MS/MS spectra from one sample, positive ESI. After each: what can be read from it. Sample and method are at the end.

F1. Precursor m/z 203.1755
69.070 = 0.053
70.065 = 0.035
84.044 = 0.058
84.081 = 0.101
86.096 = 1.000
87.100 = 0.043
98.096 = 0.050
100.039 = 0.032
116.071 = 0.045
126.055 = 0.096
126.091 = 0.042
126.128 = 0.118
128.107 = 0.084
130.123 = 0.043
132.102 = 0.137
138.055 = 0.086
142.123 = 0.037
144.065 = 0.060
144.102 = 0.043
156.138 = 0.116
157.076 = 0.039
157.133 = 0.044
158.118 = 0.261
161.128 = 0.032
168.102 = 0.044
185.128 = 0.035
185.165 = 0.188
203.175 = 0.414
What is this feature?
The ion is C10H23N2O2+. Confidence 1.00. Elutes at 0.4 min.
Peaks: m/z 69.070 C5H9+ (C5H14N2O2 lost); m/z 84.044 C4H6NO+ (C6H17NO lost); m/z 84.081 C5H10N+ (C5H13NO2 lost); m/z 86.096 C5H12N+ (C5H11NO2 lost); m/z 98.096 C6H12N+ (C4H11NO2 lost); m/z 116.071 C5H10NO2+ (C5H13N lost); m/z 126.091 C7H12NO+ (C3H11NO lost); m/z 126.128 C8H16N+ (C2H7NO2 lost); m/z 128.107 C7H14NO+ (C3H9NO lost); m/z 130.123 C7H16NO+ (C3H7NO lost); m/z 132.102 C6H14NO2+ (C4H9N lost); m/z 144.102 C7H14NO2+ (C3H9N lost); m/z 156.138 C9H18NO+ (CH5NO lost); m/z 157.133 C8H17N2O+ (C2H6O lost); m/z 158.118 C8H16NO2+ (C2H7N lost); m/z 185.165 C10H21N2O+ (H2O lost); m/z 203.175 C10H23N2O2+ (precursor)

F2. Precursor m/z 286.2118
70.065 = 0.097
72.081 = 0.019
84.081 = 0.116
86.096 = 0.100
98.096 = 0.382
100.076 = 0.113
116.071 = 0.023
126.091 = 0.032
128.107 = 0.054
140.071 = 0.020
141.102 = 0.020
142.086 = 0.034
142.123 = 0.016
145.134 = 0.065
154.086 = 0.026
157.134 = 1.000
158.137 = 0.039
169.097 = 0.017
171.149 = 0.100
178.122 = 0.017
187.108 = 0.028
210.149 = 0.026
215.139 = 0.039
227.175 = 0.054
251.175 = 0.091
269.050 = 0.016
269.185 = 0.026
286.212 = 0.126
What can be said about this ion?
Ion C14H28N3O3+, likely [M+H]+ of C14H27N3O3; structure open. Likely class: Carboxylic acids and derivatives. Confidence 0.86. Elutes at 0.5 min.
Peaks: m/z 70.065 C4H8N+; m/z 84.081 C5H10N+; m/z 86.096 C5H12N+; m/z 98.096 C6H12N+ (C8H16N2O3 lost); m/z 100.076 C5H10NO+ (C9H18N2O2 lost); m/z 128.107 C7H14NO+ (C7H14N2O2 lost); m/z 145.134 C7H17N2O+ (C7H11NO2 lost); m/z 157.134 C8H17N2O+ (C6H11NO2 lost); m/z 171.149 C9H19N2O+ (C5H9NO2 lost); m/z 227.175 C12H23N2O2+ (C2H5NO lost); m/z 251.175 C14H23N2O2+ (H2O + NH3 lost); m/z 286.212 C14H28N3O3+ (precursor)

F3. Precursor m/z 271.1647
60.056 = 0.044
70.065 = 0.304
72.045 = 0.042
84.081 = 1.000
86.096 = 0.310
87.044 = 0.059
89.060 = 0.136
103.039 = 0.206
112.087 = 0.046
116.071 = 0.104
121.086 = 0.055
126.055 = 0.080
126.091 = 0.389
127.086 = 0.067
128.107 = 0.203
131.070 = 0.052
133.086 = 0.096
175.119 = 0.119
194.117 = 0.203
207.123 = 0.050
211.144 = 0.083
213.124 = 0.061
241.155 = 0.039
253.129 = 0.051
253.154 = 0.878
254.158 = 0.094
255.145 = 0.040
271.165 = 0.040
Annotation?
The ion is C13H23N2O4+. Confidence 0.92. Elutes at 0.5 min.
Peaks: m/z 70.065 C4H8N+; m/z 72.045 C3H6NO+ (C10H17NO3 lost); m/z 84.081 C5H10N+ (C8H13NO4 lost); m/z 86.096 C5H12N+ (C8H11NO4 lost); m/z 87.044 C4H7O2+ (C9H16N2O2 lost); m/z 89.060 C4H9O2+ (C9H14N2O2 lost); m/z 103.039 C4H7O3+ (C9H16N2O lost); m/z 116.071 C5H10NO2+ (C8H13NO2 lost); m/z 121.086 C5H13O3+ (C8H10N2O lost); m/z 126.055 C6H8NO2+ (C7H15NO2 lost); m/z 126.091 C7H12NO+ (C6H11NO3 lost); m/z 127.086 C6H11N2O+ (C7H12O3 lost); m/z 128.107 C7H14NO+ (C6H9NO3 lost); m/z 131.070 C6H11O3+ (C7H12N2O lost); m/z 194.117 C11H16NO2+ (C2H7NO2 lost); m/z 211.144 C11H19N2O2+ (C2H4O2 lost); m/z 213.124 C10H17N2O3+ (C3H6O lost); m/z 253.154 C13H21N2O3+ (H2O lost); m/z 271.165 C13H23N2O4+ (precursor)

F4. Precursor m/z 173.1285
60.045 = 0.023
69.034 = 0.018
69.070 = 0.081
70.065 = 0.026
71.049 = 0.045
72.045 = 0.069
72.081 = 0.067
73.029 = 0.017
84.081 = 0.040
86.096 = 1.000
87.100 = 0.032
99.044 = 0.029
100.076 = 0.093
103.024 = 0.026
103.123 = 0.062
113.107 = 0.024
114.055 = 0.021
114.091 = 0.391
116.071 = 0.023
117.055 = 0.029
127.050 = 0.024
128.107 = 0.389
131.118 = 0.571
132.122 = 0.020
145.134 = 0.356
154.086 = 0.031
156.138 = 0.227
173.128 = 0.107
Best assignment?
The ion is C8H17N2O2+. Confidence 1.00. Elutes at 0.5 min.
Peaks: m/z 69.070 C5H9+ (C3H8N2O2 lost); m/z 71.049 C4H7O+ (C4H10N2O lost); m/z 72.045 C3H6NO+ (C5H11NO lost); m/z 72.081 C4H10N+ (C4H7NO2 lost); m/z 86.096 C5H12N+ (C3H5NO2 lost); m/z 100.076 C5H10NO+ (C3H7NO lost); m/z 103.123 C5H15N2+ (C3H2O2 lost); m/z 114.091 C6H12NO+ (C2H5NO lost); m/z 128.107 C7H14NO+ (CH3NO lost); m/z 131.118 C6H15N2O+ (C2H2O lost); m/z 145.134 C7H17N2O+ (CO lost); m/z 173.128 C8H17N2O2+ (precursor)

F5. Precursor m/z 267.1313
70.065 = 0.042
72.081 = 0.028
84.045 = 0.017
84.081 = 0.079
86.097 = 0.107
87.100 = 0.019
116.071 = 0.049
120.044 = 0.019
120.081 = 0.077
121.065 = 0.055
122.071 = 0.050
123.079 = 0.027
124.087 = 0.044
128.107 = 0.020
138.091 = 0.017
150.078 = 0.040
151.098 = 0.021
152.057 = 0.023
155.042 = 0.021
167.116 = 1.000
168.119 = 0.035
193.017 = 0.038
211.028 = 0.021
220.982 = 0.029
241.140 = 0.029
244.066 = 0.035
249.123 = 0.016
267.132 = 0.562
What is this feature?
Ion C11H20N2NaO4+, likely [M+Na]+ of C11H20N2O4; structure open. Confidence 0.93. Elutes at 0.6 min.
Ranked candidates for C11H20N2O4 [M+Na]+: CC(=O)NCCCCCNC(=O)CCC(=O)O (in silico): 0.18; not listed: 0.82
Peaks: m/z 70.065 C4H8N+ (C7H12NNaO4 lost); m/z 84.081 C5H10N+ (C6H10NNaO4 lost); m/z 86.097 C5H12N+ (C6H8NNaO4 lost); m/z 116.071 C5H10NO2+ (C6H10NNaO2 lost); m/z 120.081 C8H10N+ (C3H10NNaO4 lost); m/z 121.065 C8H9O+ (C3H11N2NaO3 lost); m/z 167.116 C7H16N2NaO+ (C4H4O3 lost); m/z 267.132 C11H20N2NaO4+ (precursor)

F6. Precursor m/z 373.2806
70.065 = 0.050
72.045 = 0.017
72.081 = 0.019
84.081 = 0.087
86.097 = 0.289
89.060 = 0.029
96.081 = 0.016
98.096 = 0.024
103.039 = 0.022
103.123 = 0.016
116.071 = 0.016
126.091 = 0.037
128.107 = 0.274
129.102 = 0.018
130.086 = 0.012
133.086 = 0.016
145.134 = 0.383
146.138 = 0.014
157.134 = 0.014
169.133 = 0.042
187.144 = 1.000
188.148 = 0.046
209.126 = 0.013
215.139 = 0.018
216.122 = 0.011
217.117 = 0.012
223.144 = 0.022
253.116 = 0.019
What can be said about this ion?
The ion is C18H37N4O4+. Likely class: Carboxylic acids and derivatives. Confidence 1.00. Elutes at 0.6 min.
Peaks: m/z 70.065 C4H8N+; m/z 84.081 C5H10N+; m/z 86.097 C5H12N+; m/z 128.107 C7H14NO+; m/z 145.134 C7H17N2O+; m/z 169.133 C9H17N2O+; m/z 187.144 C9H19N2O2+ (C9H18N2O2 lost)

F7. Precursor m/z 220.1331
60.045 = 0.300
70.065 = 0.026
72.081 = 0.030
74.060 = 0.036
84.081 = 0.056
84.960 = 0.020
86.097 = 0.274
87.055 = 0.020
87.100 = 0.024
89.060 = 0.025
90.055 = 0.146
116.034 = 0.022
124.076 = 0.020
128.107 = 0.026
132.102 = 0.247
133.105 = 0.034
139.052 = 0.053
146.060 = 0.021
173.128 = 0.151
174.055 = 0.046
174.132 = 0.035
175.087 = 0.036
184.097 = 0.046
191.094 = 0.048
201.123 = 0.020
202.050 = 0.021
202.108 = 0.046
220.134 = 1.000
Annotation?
The ion is C13H18NO2+. Confidence 0.99. Elutes at 0.6 min.
Peaks: m/z 60.045 C2H6NO+ (C11H12O lost); m/z 70.065 C4H8N+ (C9H10O2 lost); m/z 72.081 C4H10N+ (C9H8O2 lost); m/z 74.060 C3H8NO+ (C10H10O lost); m/z 84.081 C5H10N+ (C8H8O2 lost); m/z 86.097 C5H12N+ (C8H6O2 lost); m/z 90.055 C3H8NO2+ (C10H10 lost); m/z 124.076 C7H10NO+ (C6H8O lost); m/z 128.107 C7H14NO+ (C6H4O lost); m/z 132.102 C6H14NO2+ (C7H4 lost); m/z 146.060 C9H8NO+ (C4H10O lost); m/z 191.094 C11H13NO2+•; m/z 220.134 C13H18NO2+ (precursor)

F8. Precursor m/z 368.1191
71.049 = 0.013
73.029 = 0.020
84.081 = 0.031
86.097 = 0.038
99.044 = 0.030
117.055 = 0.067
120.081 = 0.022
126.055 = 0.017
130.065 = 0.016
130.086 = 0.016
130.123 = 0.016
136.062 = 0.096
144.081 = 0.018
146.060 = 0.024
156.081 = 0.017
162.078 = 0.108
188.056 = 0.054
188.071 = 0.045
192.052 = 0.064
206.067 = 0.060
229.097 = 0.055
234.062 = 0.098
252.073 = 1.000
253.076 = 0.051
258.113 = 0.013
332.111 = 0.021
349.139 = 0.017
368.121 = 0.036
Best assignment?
Ion C14H18N5O7+, likely [M+H]+ of C14H17N5O7; structure open. Likely class: Purine nucleosides. Confidence 0.98. Elutes at 0.7 min.
Ranked candidates for C14H17N5O7 [M+H]+: O=C(O)CC(Nc1ncnc2c1ncn2C1CC(O)C(CO)O1)C(=O)O (in silico): 0.21; not listed: 0.79
Peaks: m/z 117.055 C5H9O3+; m/z 136.062 C5H6N5+; m/z 162.078 C7H8N5+; m/z 188.056 C8H6N5O+ (C6H12O6 lost); m/z 188.071 C11H10NO2+ (C3H8N4O5 lost); m/z 192.052 C7H6N5O2+ (C7H12O5 lost); m/z 206.067 C8H8N5O2+ (C6H10O5 lost); m/z 229.097 C13H13N2O2+ (CH5N3O5 lost); m/z 234.062 C9H8N5O3+ (C5H10O4 lost); m/z 252.073 C9H10N5O4+ (C5H8O3 lost); m/z 368.121 C14H18N5O7+ (precursor)

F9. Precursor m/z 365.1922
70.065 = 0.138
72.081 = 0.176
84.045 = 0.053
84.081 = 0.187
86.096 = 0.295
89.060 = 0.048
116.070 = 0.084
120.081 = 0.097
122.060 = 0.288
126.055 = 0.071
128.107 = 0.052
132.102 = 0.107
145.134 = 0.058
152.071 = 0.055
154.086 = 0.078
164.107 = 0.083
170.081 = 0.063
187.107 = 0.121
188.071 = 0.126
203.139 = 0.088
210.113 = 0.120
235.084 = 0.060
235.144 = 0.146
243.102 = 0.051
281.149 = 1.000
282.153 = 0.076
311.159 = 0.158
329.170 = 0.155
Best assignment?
Ion C15H29N2O8+, likely [M+H]+ of C15H28N2O8; structure open. Likely class: Carboxylic acids and derivatives. Confidence 0.94. Elutes at 0.7 min.
Peaks: m/z 70.065 C4H8N+; m/z 72.081 C4H10N+; m/z 84.045 C4H6NO+; m/z 84.081 C5H10N+; m/z 86.096 C5H12N+; m/z 89.060 C4H9O2+; m/z 116.070 C5H10NO2+; m/z 120.081 C8H10N+; m/z 122.060 C7H8NO+; m/z 126.055 C6H8NO2+; m/z 128.107 C7H14NO+; m/z 132.102 C6H14NO2+; m/z 145.134 C7H17N2O+; m/z 152.071 C8H10NO2+; m/z 154.086 C8H12NO2+; m/z 164.107 C10H14NO+; m/z 170.081 C8H12NO3+ (C7H17NO5 lost); m/z 187.107 C8H15N2O3+ (C7H14O5 lost); m/z 188.071 C11H10NO2+ (C4H19NO6 lost); m/z 203.139 C9H19N2O3+ (C6H10O5 lost); m/z 235.144 C13H19N2O2+ (C2H10O6 lost); m/z 281.149 C14H21N2O4+ (CH8O4 lost); m/z 311.159 C15H23N2O5+ (3 H2O lost); m/z 329.170 C15H25N2O6+ (2 H2O lost)

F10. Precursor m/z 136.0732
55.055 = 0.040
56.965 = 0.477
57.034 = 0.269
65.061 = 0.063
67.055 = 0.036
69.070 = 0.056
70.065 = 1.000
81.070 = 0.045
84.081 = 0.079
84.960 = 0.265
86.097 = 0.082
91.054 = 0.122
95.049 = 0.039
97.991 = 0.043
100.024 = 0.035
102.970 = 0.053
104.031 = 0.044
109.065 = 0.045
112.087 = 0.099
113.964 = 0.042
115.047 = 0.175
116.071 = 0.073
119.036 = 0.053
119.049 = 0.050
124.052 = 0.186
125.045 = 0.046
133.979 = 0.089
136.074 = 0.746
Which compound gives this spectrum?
The ion is C6H11NNaO+. This ion alone may not settle the call. Confidence 0.98. Elutes at 0.9 min.
Peaks: m/z 57.034 C3H5O+ (C3H6NNa lost); m/z 69.070 C5H9+ (CH2NNaO lost); m/z 70.065 C4H8N+ (C2H3NaO lost); m/z 81.070 C6H9+ (H2NNaO lost); m/z 84.081 C5H10N+ (CHNaO lost); m/z 136.074 C6H11NNaO+ (precursor)

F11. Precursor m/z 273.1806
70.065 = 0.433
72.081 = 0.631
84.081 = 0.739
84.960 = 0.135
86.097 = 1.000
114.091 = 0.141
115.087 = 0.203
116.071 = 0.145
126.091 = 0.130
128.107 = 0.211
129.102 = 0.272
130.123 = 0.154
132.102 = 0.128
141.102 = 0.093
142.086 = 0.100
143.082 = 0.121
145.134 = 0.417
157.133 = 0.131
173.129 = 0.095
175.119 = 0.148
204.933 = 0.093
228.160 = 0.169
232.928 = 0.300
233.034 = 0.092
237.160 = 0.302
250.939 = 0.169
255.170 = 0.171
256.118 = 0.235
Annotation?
Ion C13H25N2O4+, likely [M+H]+ of C13H24N2O4; structure open. Confidence 0.93. Elutes at 1.0 min.
Peaks: m/z 70.065 C4H8N+; m/z 72.081 C4H10N+; m/z 84.081 C5H10N+ (C8H15NO4 lost); m/z 86.097 C5H12N+ (C8H13NO4 lost); m/z 114.091 C6H12NO+ (C7H13NO3 lost); m/z 115.087 C5H11N2O+ (C8H14O3 lost); m/z 116.071 C5H10NO2+ (C8H15NO2 lost); m/z 126.091 C7H12NO+ (C6H13NO3 lost); m/z 128.107 C7H14NO+ (C6H11NO3 lost); m/z 129.102 C6H13N2O+ (C7H12O3 lost); m/z 130.123 C7H16NO+ (C6H9NO3 lost); m/z 132.102 C6H14NO2+ (C7H11NO2 lost); m/z 141.102 C7H13N2O+ (C6H12O3 lost); m/z 142.086 C7H12NO2+ (C6H13NO2 lost); m/z 143.082 C6H11N2O2+ (C7H14O2 lost); m/z 145.134 C7H17N2O+ (C6H8O3 lost); m/z 157.133 C8H17N2O+ (C5H8O3 lost); m/z 173.129 C8H17N2O2+ (C5H8O2 lost); m/z 228.160 C12H22NO3+ (CH3NO lost); m/z 237.160 C13H21N2O2+ (2 H2O lost); m/z 255.170 C13H23N2O3+ (H2O lost)

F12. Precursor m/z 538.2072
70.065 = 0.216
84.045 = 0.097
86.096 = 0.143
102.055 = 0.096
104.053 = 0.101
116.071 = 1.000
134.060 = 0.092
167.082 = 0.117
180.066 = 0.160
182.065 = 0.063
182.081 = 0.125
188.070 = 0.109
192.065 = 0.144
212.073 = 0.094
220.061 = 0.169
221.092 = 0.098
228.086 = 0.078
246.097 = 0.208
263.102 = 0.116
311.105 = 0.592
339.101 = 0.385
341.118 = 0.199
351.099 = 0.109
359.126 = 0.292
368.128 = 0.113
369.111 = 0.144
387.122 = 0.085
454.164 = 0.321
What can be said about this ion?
Ion C21H36N3O11S+, likely [M+H]+ of C21H35N3O11S; structure open. Confidence 0.92. Elutes at 1.0 min.
Ranked candidates for C21H35N3O11S [M+H]+: CSCCC(NC(=O)C(CCC(=O)O)NCC(=O)C(O)C(O)C(O)CO)C(=O)N1CCCC1C(=O)O (in silico): 0.21; not listed: 0.79
Peaks: m/z 70.065 C4H8N+; m/z 84.045 C4H6NO+; m/z 86.096 C5H12N+; m/z 102.055 C4H8NO2+; m/z 104.053 C4H10NS+; m/z 116.071 C5H10NO2+; m/z 134.060 C8H8NO+; m/z 167.082 C8H11N2O2+; m/z 180.066 C9H10NO3+; m/z 182.081 C9H12NO3+; m/z 188.070 C11H10NO2+; m/z 192.065 C10H10NO3+; m/z 212.073 C10H14NO2S+; m/z 220.061 C11H10NO4+; m/z 221.092 C11H13N2O3+; m/z 228.086 C10H14NO5+; m/z 246.097 C10H16NO6+; m/z 263.102 C13H15N2O4+; m/z 311.105 C14H19N2O4S+; m/z 351.099 C13H21NO8S+•; m/z 359.126 C15H23N2O6S+ (C6H13NO5 lost); m/z 368.128 C18H24O6S+•; m/z 387.122 C16H23N2O7S+ (C5H13NO4 lost); m/z 454.164 C20H28N3O7S+ (CH8O4 lost)

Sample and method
Sample origin: Homo sapiens
Mass spectrometer: Q Exactive
Study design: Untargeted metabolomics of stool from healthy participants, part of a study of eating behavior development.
Sample metadata: extract: ethanol-water (9:1); clinical group: healthy; material: stool; method: C18 RP-UHPLC, Q Exactive, positive mode
Study: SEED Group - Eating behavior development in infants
Tags: Metabolomics
MassIVE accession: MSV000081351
